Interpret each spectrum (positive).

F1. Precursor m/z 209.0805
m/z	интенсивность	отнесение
57.0336	26
57.0700	39
59.0493	1000	C3H7O+
73.0646	147	C4H9O+
74.0961	35
79.0540	29
81.0697	69	C6H9+
84.9597	252
93.0696	83	C7H9+
95.0854	28
101.0593	158	C5H9O2+
107.0854	87	C8H11+
117.0908	83
121.0645	85	C8H9O+ loss of C3H4O3
121.1010	30
129.0180	99	C5H5O4+ loss of C6H8
131.0850	37
135.0803	36
139.0019	29
145.9297	27
149.0595	69	C9H9O2+ loss of C2H4O2
149.0958	33
163.9400	41
167.0699	27
177.0544	90	C10H9O3+ loss of CH4O
191.0700	90	C11H11O3+ loss of H2O
194.9414	29
209.0793	41	C11H13O4+ (precursor)
Best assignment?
Ion formula C11H13O4+; adduct and structure open. Eluted at 236 s.

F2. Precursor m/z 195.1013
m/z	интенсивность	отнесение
71.0489	54	C4H7O+
81.0334	1000	C5H5O+
82.0365	53
83.9295	55
85.0285	58	C4H5O2+
85.9453	81
89.0596	131
92.9663	53
95.0853	52	C7H11+
107.0854	65	C8H11+ loss of C3H4O3
108.9612	68
109.0283	277	C6H5O2+ loss of C5H10O
109.9584	108
111.0439	125	C6H7O2+ loss of C5H8O
113.9402	146
113.9634	119
121.1010	71	C9H13+ loss of C2H2O3
126.9717	105
127.0390	67	C6H7O3+ loss of C5H8
131.0855	86	C10H11+ loss of CH2O2 + H2O
131.9511	77
135.0442	64	C8H7O2+ loss of C3H8O
149.0960	56	C10H13O+ loss of CH2O2
154.9668	106
163.0751	347	C10H11O2+ loss of CH4O
177.0905	223	C11H13O2+ loss of H2O
177.1637	135
195.1017	72	C11H15O3+ (precursor)
Annotation?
Ion formula C11H15O3+; adduct and structure open. Possibly formed in the source. Eluted at 236 s.

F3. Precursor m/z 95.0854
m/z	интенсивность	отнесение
55.0544	55	C4H7+ loss of C3H4
65.0386	69	C5H5+ loss of C2H6
67.0543	844	C5H7+ loss of C2H4
71.0293	37
77.0051	72
77.0228	74
77.0384	61
79.0213	43
93.0698	91
95.0854	1000	C7H11+ (precursor)
What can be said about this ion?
Ion formula C7H11+; adduct and structure open. Eluted at 234 s.

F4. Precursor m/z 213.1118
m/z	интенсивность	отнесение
79.0541	156	C6H7+
81.0333	222	C5H5O+
84.9595	347
95.0487	123	C6H7O+
107.0490	147	C7H7O+
107.0854	180	C8H11+
110.0361	187	C6H6O2+•
111.0439	226	C6H7O2+
121.1009	340	C9H13+ loss of C2H4O4
125.0597	968	C7H9O2+ loss of C4H8O2
125.0959	151	C8H13O+ loss of C3H4O3
131.0854	352	C10H11+ loss of CH6O4
135.0437	400	C8H7O2+ loss of C3H10O2
149.0595	377	C9H9O2+ loss of C2H8O2
149.0960	532	C10H13O+ loss of CH2O2 + H2O
151.0388	1000	C8H7O3+ loss of C3H10O
153.0544	311	C8H9O3+ loss of C3H8O
153.0907	176	C9H13O2+ loss of C2H4O2
154.9661	203
159.0804	120	C11H11O+ loss of 3 H2O
163.0387	127
165.0545	568	C9H9O3+ loss of C2H8O
167.0699	295	C9H11O3+ loss of C2H6O
167.1063	147	C10H15O2+ loss of CH2O2
177.0545	326
177.0907	481	C11H13O2+ loss of 2 H2O
195.0658	220
195.1015	179	C11H15O3+ loss of H2O
Best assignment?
Ion formula C11H17O4+; adduct and structure open. This ion alone may not settle the call. Eluted at 227 s.

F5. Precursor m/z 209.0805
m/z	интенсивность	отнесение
55.0180	70	C3H3O+
57.0700	78	C4H9+
59.0493	1000	C3H7O+
73.0645	235	C4H9O+
81.0696	68	C6H9+
84.9595	699
91.0542	71	C7H7+
93.0697	90	C7H9+
101.0596	311	C5H9O2+
109.0643	53	C7H9O+
111.0076	76	C5H3O3+ loss of C6H10O
121.0646	75	C8H9O+ loss of C3H4O3
125.9861	221
129.0179	218	C5H5O4+ loss of C6H8
135.0811	54	C9H11O+ loss of C2H2O3
135.1163	70
137.0595	573	C8H9O2+ loss of C3H4O2
138.0633	63
139.0026	66
144.9583	73
145.0282	70	C9H5O2+ loss of C2H8O2
149.0600	194	C9H9O2+ loss of C2H4O2
155.0699	177	C8H11O3+ loss of C3H2O
177.0547	237	C10H9O3+ loss of CH4O
190.1224	59
191.0708	179	C11H11O3+ loss of H2O
191.1058	75
209.0802	191	C11H13O4+ (precursor)
What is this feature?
Ion formula C11H13O4+; adduct and structure open. Eluted at 197 s.
Candidates for C11H12O4 [M+H]+, with the chance of each: Sinapaldehyde, COc1cc(C=CC=O)cc(OC)c1O 0.19; Methyl ferulate, COC(=O)C=Cc1ccc(O)c(OC)c1 0.06; something else 0.75

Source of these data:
Listed for the study as a whole: Bacteria, Fungi
MS platform: Q Exactive Plus
Sample: material: wood shavings extract; method: reverse phase LC-MS/MS, Q Exactive Plus; extract: 50% methanol soak
Study: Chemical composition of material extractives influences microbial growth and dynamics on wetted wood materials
Keywords: metabolomics, built environment, wood
